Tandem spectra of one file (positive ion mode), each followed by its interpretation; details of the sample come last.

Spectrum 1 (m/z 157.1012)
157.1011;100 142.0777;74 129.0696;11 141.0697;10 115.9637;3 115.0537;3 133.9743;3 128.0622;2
Ion formula C12H13+; adduct and structure open. (p = 1.00). Retention time: 5.6 min.
Peak formulas, by exact mass: 157.1011: C12H13+ precursor | 142.0777: C11H10+• | 141.0697: C11H9+ loss of CH4 | 129.0696: C10H9+ loss of C2H4

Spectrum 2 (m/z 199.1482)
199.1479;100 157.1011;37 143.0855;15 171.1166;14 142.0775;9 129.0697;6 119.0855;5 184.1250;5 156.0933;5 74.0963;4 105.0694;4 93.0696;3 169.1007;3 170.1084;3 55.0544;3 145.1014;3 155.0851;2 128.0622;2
Ion formula C15H19+; adduct and structure open. (p = 1.00). Retention time: 5.6 min.
Peak formulas, by exact mass: 199.1479: C15H19+ precursor | 184.1250: C14H16+• | 171.1166: C13H15+ loss of C2H4 | 169.1007: C13H13+ loss of C2H6 | 157.1011: C12H13+ loss of C3H6 | 156.0933: C12H12+• | 155.0851: C12H11+ loss of C3H8 | 145.1014: C11H13+ loss of C4H6 | 143.0855: C11H11+ loss of C4H8 | 142.0775: C11H10+• | 129.0697: C10H9+ loss of C5H10 | 119.0855: C9H11+ loss of C6H8 | 105.0694: C8H9+ loss of C7H10 | 93.0696: C7H9+ loss of C8H10 | 55.0544: C4H7+ loss of C11H12

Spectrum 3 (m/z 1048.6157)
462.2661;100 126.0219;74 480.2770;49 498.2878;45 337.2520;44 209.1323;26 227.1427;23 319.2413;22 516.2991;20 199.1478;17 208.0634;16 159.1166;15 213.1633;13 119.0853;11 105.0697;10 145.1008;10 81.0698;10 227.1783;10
Ion formula C52H94N3O14S2+; adduct and structure open. Another ion of the same compound would help confirm this. (p = 0.95). Retention time: 5.6 min.
Peak formulas, by exact mass: 480.2770: C26H42NO5S+ | 227.1783: C17H23+ | 227.1427: C16H19O+ | 213.1633: C16H21+ | 208.0634: C7H14NO4S+ | 199.1478: C15H19+ | 159.1166: C12H15+ | 145.1008: C11H13+ | 126.0219: C2H8NO3S+ | 119.0853: C9H11+ | 105.0697: C8H9+ | 81.0698: C6H9+

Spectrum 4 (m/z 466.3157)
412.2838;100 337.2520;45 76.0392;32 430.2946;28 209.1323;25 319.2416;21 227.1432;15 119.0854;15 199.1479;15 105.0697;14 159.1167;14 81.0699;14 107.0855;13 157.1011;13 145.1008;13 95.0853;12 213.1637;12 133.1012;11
Neutral formula C26H43NO6 ([M+H]+); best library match glycocholic acid, SMILES CC(CCC(=O)NCC(=O)O)C1CCC2C3C(O)CC4CC(O)CCC4(C)C3CC(O)C12C. Isomers are not excluded. Retention time: 5.7 min.
Peak formulas, by exact mass: 430.2946: C26H40NO4+ loss of 2 H2O | 412.2838: C26H38NO3+ loss of 3 H2O | 337.2520: C24H33O+ loss of C2H11NO5 | 319.2416: C24H31+ loss of C2H13NO6 | 227.1432: C16H19O+ | 213.1637: C16H21+ | 209.1323: C16H17+ | 199.1479: C15H19+ | 159.1167: C12H15+ | 157.1011: C12H13+ | 145.1008: C11H13+ | 133.1012: C10H13+ | 119.0854: C9H11+ | 107.0855: C8H11+ | 105.0697: C8H9+ | 95.0853: C7H11+ | 81.0699: C6H9+ | 76.0392: C2H6NO2+

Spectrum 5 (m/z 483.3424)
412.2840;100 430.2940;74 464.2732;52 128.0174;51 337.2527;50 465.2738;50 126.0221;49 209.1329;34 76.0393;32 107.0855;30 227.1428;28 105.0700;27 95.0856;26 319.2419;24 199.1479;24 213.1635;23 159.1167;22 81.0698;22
[M+NH4]+ of C26H43NO6: glycocholic acid, CC(CCC(=O)NCC(=O)O)C1CCC2C3C(O)CC4CC(O)CCC4(C)C3CC(O)C12C, or an isomer much like it. Likely class: Steroids and steroid derivatives. (p = 0.93). Retention time: 5.7 min.
Ranked candidates for C26H43NO6 [M+NH4]+: glycocholic acid, CC(CCC(=O)NCC(=O)O)C1CCC2C3C(O)CC4CC(O)CCC4(C)C3CC(O)C12C: 0.09 | glycohyocholic acid, CC(CCC(=O)NCC(=O)O)C1CCC2C3C(O)C(O)C4CC(O)CCC4(C)C3CCC12C: 0.06 | CC(CCC(=O)NCC(=O)O)C1CCC2C3(O)CCC4CC(O)CCC4(C)C3CC(O)C12C: 0.05 | none of these: 0.80
Peak formulas, by exact mass: 430.2940: C26H40NO4+ loss of 2 H2O + NH3 | 412.2840: C26H38NO3+ loss of H9NO3 | 337.2527: C24H33O+ loss of C2H14N2O5 | 319.2419: C24H31+ loss of C2H16N2O6 | 227.1428: C16H19O+ | 213.1635: C16H21+ | 209.1329: C16H17+ | 199.1479: C15H19+ | 159.1167: C12H15+ | 107.0855: C8H11+ | 105.0700: C8H9+ | 95.0856: C7H11+ | 81.0698: C6H9+ | 76.0393: C2H6NO2+

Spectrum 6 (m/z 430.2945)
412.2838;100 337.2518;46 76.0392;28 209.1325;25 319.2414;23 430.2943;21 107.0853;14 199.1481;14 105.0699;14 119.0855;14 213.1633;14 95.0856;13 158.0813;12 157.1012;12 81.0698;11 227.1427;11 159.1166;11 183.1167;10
Ion formula C26H40NO4+; adduct and structure open. Likely class: Steroids and steroid derivatives. (p = 1.00) May be an in-source fragment of scan 4. Retention time: 5.7 min.
Peak formulas, by exact mass: 430.2943: C26H40NO4+ precursor | 412.2838: C26H38NO3+ loss of H2O | 337.2518: C24H33O+ loss of C2H7NO3 | 319.2414: C24H31+ loss of C2H9NO4 | 227.1427: C16H19O+ | 213.1633: C16H21+ | 209.1325: C16H17+ | 199.1481: C15H19+ | 183.1167: C14H15+ | 159.1166: C12H15+ | 158.0813: C7H12NO3+ | 157.1012: C12H13+ | 119.0855: C9H11+ | 107.0853: C8H11+ | 105.0699: C8H9+ | 95.0856: C7H11+ | 81.0698: C6H9+ | 76.0392: C2H6NO2+

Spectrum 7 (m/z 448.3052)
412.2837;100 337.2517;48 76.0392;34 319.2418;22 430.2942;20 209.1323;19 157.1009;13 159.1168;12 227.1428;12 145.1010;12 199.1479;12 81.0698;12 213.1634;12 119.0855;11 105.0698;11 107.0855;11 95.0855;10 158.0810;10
Ion formula C26H42NO5+; adduct and structure open. Likely class: Steroids and steroid derivatives. (p = 1.00). Retention time: 5.7 min.
Peak formulas, by exact mass: 430.2942: C26H40NO4+ loss of H2O | 412.2837: C26H38NO3+ loss of 2 H2O | 337.2517: C24H33O+ loss of C2H9NO4 | 319.2418: C24H31+ loss of C2H11NO5 | 227.1428: C16H19O+ | 213.1634: C16H21+ | 209.1323: C16H17+ | 199.1479: C15H19+ | 159.1168: C12H15+ | 158.0810: C7H12NO3+ | 157.1009: C12H13+ | 145.1010: C11H13+ | 119.0855: C9H11+ | 107.0855: C8H11+ | 105.0698: C8H9+ | 95.0855: C7H11+ | 81.0698: C6H9+ | 76.0392: C2H6NO2+

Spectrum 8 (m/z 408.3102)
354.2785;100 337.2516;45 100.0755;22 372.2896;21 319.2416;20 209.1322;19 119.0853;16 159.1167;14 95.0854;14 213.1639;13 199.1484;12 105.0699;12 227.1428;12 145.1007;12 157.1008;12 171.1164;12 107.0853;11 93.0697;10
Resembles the [M+H]+ spectrum of glycocholic acid (CC(CCC(=O)NCC(=O)O)C1CCC2C3C(O)CC4CC(O)CCC4(C)C3CC(O)C12C, m/z 466.3163); the precursor differs by -C2H2O2. So [M+H]+ of C24H41NO4. The link is tentative. Retention time: 5.7 min.
Peak formulas, by exact mass: 372.2896: C24H38NO2+ loss of 2 H2O | 354.2785: C24H36NO+ loss of 3 H2O | 337.2516: C24H33O+ loss of H9NO3 | 319.2416: C24H31+ loss of H11NO4 | 213.1639: C16H21+ loss of C8H21NO4 | 209.1322: C16H17+ loss of C8H25NO4 | 199.1484: C15H19+ | 171.1164: C13H15+ | 159.1167: C12H15+ | 157.1008: C12H13+ | 145.1007: C11H13+ | 119.0853: C9H11+ | 107.0853: C8H11+ | 105.0699: C8H9+ | 100.0755: C5H10NO+ | 95.0854: C7H11+ | 93.0697: C7H9+

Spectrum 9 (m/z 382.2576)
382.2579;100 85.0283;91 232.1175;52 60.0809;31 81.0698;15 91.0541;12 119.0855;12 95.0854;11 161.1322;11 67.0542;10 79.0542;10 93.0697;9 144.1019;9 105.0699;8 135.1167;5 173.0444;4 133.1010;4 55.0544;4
Fragments are those of a acylcarnitine. Mass fits CAR 14:3;O, C21H35NO5, as [M+H]+. Retention time: 5.7 min.
Peak formulas, by exact mass: 382.2579: C21H36NO5+ precursor | 232.1175: C10H18NO5+ loss of C11H18 | 173.0444: C7H9O5+ | 161.1322: C12H17+ | 144.1019: C7H14NO2+ | 135.1167: C10H15+ | 133.1010: C10H13+ | 119.0855: C9H11+ | 105.0699: C8H9+ | 95.0854: C7H11+ | 93.0697: C7H9+ | 91.0541: C7H7+ | 85.0283: C4H5O2+ | 81.0698: C6H9+ | 79.0542: C6H7+ | 67.0542: C5H7+ | 60.0809: C3H10N+ | 55.0544: C4H7+

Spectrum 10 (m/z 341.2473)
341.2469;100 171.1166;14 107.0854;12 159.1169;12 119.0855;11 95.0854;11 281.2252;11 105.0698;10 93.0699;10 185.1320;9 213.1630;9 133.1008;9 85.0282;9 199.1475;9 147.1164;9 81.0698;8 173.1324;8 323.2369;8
Ion formula C23H33O2+; adduct and structure open. Likely class: Steroids and steroid derivatives. (p = 1.00). Retention time: 5.8 min.
Peak formulas, by exact mass: 341.2469: C23H33O2+ precursor | 323.2369: C23H31O+ loss of H2O | 281.2252: C21H29+ loss of C2H4O2 | 213.1630: C16H21+ loss of C7H12O2 | 199.1475: C15H19+ loss of C8H14O2 | 185.1320: C14H17+ loss of C9H16O2 | 173.1324: C13H17+ loss of C10H16O2 | 171.1166: C13H15+ loss of C10H18O2 | 159.1169: C12H15+ loss of C11H18O2 | 147.1164: C11H15+ loss of C12H18O2 | 133.1008: C10H13+ | 119.0855: C9H11+ | 107.0854: C8H11+ | 105.0698: C8H9+ | 95.0854: C7H11+ | 93.0699: C7H9+ | 85.0282: C4H5O2+ | 81.0698: C6H9+

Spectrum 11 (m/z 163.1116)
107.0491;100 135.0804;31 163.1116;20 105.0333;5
Ion formula C11H15O+; adduct and structure open. (p = 1.00). Retention time: 5.8 min.
Peak formulas, by exact mass: 163.1116: C11H15O+ precursor | 135.0804: C9H11O+ loss of C2H4 | 107.0491: C7H7O+ loss of C4H8 | 105.0333: C7H5O+ loss of C4H10

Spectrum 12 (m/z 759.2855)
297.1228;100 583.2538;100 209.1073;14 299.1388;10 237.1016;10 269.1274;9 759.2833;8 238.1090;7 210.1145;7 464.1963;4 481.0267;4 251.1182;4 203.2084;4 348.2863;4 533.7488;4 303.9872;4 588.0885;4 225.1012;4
No annotation. Retention time: 5.8 min.

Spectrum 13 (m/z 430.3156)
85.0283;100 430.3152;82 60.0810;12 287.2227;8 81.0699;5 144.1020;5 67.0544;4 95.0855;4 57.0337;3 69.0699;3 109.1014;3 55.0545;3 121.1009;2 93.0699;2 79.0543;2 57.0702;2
[M+H]+ of CAR 16:1;O2, C23H43NO6 (rule-based lipid annotation). Retention time: 5.8 min.
Peak formulas, by exact mass: 430.3152: C23H44NO6+ precursor | 144.1020: C7H14NO2+ | 85.0283: C4H5O2+ | 81.0699: C6H9+ | 67.0544: C5H7+ | 60.0810: C3H10N+

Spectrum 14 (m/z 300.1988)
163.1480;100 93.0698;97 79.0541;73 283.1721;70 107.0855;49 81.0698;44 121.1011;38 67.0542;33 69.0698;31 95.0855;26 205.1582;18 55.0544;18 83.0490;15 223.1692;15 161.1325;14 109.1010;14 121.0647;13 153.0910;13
Ion formula C16H30NO2S+; adduct and structure open. (p = 0.93). Retention time: 5.8 min.
Peak formulas, by exact mass: 283.1721: C16H27O2S+ loss of NH3 | 223.1692: C14H23O2+ loss of C2H7NS | 205.1582: C14H21O+ loss of C2H9NOS | 163.1480: C12H19+ loss of C4H11NO2S | 161.1325: C12H17+ loss of C4H13NO2S | 153.0910: C9H13O2+ loss of C7H17NS | 121.1011: C9H13+ loss of C7H17NO2S | 121.0647: C8H9O+ loss of C8H21NOS | 109.1010: C8H13+ loss of C8H17NO2S | 107.0855: C8H11+ loss of C8H19NO2S | 95.0855: C7H11+ | 93.0698: C7H9+ | 83.0490: C5H7O+ | 81.0698: C6H9+ | 79.0541: C6H7+ | 69.0698: C5H9+ | 67.0542: C5H7+ | 55.0544: C4H7+

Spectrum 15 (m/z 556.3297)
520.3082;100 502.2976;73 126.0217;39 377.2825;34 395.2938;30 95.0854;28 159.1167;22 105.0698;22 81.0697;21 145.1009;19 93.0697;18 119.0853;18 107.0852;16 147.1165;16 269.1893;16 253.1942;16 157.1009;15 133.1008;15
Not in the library, but it fragments like Taurodeoxycholic acid (CC(CCC(=O)NCCS(=O)(=O)O)C1CCC2C3CCC4CC(O)CCC4(C)C3CC(O)C12C) offset by +56.0262 = +C3H4O. So [M+H]+ of C29H49NO7S. The scaffold is a hypothesis. Retention time: 5.8 min.
Peak formulas, by exact mass: 520.3082: C29H46NO5S+ loss of 2 H2O | 395.2938: C27H39O2+ loss of C2H11NO5S | 377.2825: C27H37O+ loss of C2H13NO6S | 269.1893: C19H25O+ | 159.1167: C12H15+ | 157.1009: C12H13+ | 147.1165: C11H15+ | 145.1009: C11H13+ | 133.1008: C10H13+ | 126.0217: C2H8NO3S+ | 119.0853: C9H11+ | 107.0852: C8H11+ | 105.0698: C8H9+ | 95.0854: C7H11+ | 93.0697: C7H9+ | 81.0697: C6H9+

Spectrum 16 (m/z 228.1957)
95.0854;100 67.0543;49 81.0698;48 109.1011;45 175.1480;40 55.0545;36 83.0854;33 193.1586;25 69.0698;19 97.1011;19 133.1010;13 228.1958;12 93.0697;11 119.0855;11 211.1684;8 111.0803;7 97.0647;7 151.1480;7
Ion formula C13H26NO2+; adduct and structure open. (p = 1.00). Retention time: 5.9 min.
Peak formulas, by exact mass: 228.1958: C13H26NO2+ precursor | 211.1684: C13H23O2+ loss of NH3 | 193.1586: C13H21O+ loss of H2O + NH3 | 175.1480: C13H19+ loss of 2 H2O + NH3 | 151.1480: C11H19+ loss of C2H7NO2 | 133.1010: C10H13+ loss of C3H13NO2 | 119.0855: C9H11+ loss of C4H15NO2 | 111.0803: C7H11O+ loss of C6H15NO | 109.1011: C8H13+ loss of C5H13NO2 | 97.1011: C7H13+ loss of C6H13NO2 | 97.0647: C6H9O+ loss of C7H17NO | 95.0854: C7H11+ loss of C6H15NO2 | 93.0697: C7H9+ loss of C6H17NO2 | 83.0854: C6H11+ loss of C7H15NO2 | 81.0698: C6H9+ loss of C7H17NO2 | 69.0698: C5H9+ loss of C8H17NO2 | 67.0543: C5H7+ loss of C8H19NO2 | 55.0545: C4H7+ loss of C9H19NO2

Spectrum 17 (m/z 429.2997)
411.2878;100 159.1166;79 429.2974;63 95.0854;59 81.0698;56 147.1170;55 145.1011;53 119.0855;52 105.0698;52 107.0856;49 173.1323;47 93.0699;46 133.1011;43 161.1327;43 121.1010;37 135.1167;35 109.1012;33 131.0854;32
Ion formula C27H41O4+; adduct and structure open. Likely class: Steroids and steroid derivatives. (p = 1.00). Retention time: 6.0 min.
Peak formulas, by exact mass: 429.2974: C27H41O4+ precursor | 411.2878: C27H39O3+ loss of H2O | 173.1323: C13H17+ | 161.1327: C12H17+ | 159.1166: C12H15+ | 147.1170: C11H15+ | 145.1011: C11H13+ | 135.1167: C10H15+ | 133.1011: C10H13+ | 131.0854: C10H11+ | 121.1010: C9H13+ | 119.0855: C9H11+ | 109.1012: C8H13+ | 107.0856: C8H11+ | 105.0698: C8H9+ | 95.0854: C7H11+ | 93.0699: C7H9+ | 81.0698: C6H9+

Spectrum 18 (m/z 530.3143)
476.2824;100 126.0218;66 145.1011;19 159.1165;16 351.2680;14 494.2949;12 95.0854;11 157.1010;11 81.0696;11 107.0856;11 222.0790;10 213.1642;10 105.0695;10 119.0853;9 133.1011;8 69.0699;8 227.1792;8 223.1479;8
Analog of Taurocholic acid (CC(CCC(=O)NCCS(=O)(=O)O)C1CCC2C3C(O)CC4CC(O)CCC4(C)C3CC(O)C12C); mass difference +14.0157, +CH2. Formula C27H47NO7S, [M+H]+. The formula is firmer than the structure. Retention time: 6.0 min.
Peak formulas, by exact mass: 351.2680: C25H35O+ loss of C2H13NO6S | 227.1792: C17H23+ | 223.1479: C17H19+ | 222.0790: C8H16NO4S+ | 213.1642: C16H21+ | 159.1165: C12H15+ | 157.1010: C12H13+ | 145.1011: C11H13+ | 133.1011: C10H13+ | 126.0218: C2H8NO3S+ | 119.0853: C9H11+ | 107.0856: C8H11+ | 105.0695: C8H9+ | 95.0854: C7H11+ | 81.0696: C6H9+

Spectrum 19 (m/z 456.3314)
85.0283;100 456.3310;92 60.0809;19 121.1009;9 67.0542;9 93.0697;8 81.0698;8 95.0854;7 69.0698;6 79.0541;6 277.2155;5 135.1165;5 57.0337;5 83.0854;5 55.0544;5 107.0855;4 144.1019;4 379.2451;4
Fragments are those of a acylcarnitine. Mass fits CAR 18:2;O2, C25H45NO6, as [M+H]+. Only the carbons, unsaturation and extra oxygens of the chain are known. Retention time: 6.0 min.
Peak formulas, by exact mass: 456.3310: C25H46NO6+ precursor | 277.2155: C18H29O2+ loss of C7H17NO4 | 144.1019: C7H14NO2+ | 135.1165: C10H15+ | 121.1009: C9H13+ | 107.0855: C8H11+ | 95.0854: C7H11+ | 93.0697: C7H9+ | 85.0283: C4H5O2+ | 83.0854: C6H11+ | 81.0698: C6H9+ | 79.0541: C6H7+ | 69.0698: C5H9+ | 67.0542: C5H7+ | 60.0809: C3H10N+ | 57.0337: C3H5O+ | 55.0544: C4H7+

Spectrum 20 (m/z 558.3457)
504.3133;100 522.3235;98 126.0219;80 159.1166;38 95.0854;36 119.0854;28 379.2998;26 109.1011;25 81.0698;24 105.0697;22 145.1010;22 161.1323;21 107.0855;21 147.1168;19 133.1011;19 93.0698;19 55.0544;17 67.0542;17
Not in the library, but it fragments like Taurodeoxycholic acid (CC(CCC(=O)NCCS(=O)(=O)O)C1CCC2C3CCC4CC(O)CCC4(C)C3CC(O)C12C) offset by +58.0419 = +C3H6O. Formula C29H51NO7S, [M+H]+. Treat the relationship as a lead only. Retention time: 6.0 min.
Peak formulas, by exact mass: 522.3235: C29H48NO5S+ loss of 2 H2O | 379.2998: C27H39O+ loss of C2H13NO6S | 161.1323: C12H17+ | 159.1166: C12H15+ | 147.1168: C11H15+ | 145.1010: C11H13+ | 133.1011: C10H13+ | 126.0219: C2H8NO3S+ | 119.0854: C9H11+ | 109.1011: C8H13+ | 107.0855: C8H11+ | 105.0697: C8H9+ | 95.0854: C7H11+ | 93.0698: C7H9+ | 81.0698: C6H9+ | 67.0542: C5H7+ | 55.0544: C4H7+

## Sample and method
Organism or sample type: Mus musculus
Instrument: Q Exactive
Study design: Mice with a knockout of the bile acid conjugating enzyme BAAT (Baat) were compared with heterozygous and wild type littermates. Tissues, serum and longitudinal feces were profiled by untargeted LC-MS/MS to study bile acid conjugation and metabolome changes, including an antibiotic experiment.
Extract: 70% methanol
Material: gallbladder
Data set: BAAT knockout mouse metabolome
Tags: Mouse, bile acid, BAAT
Repository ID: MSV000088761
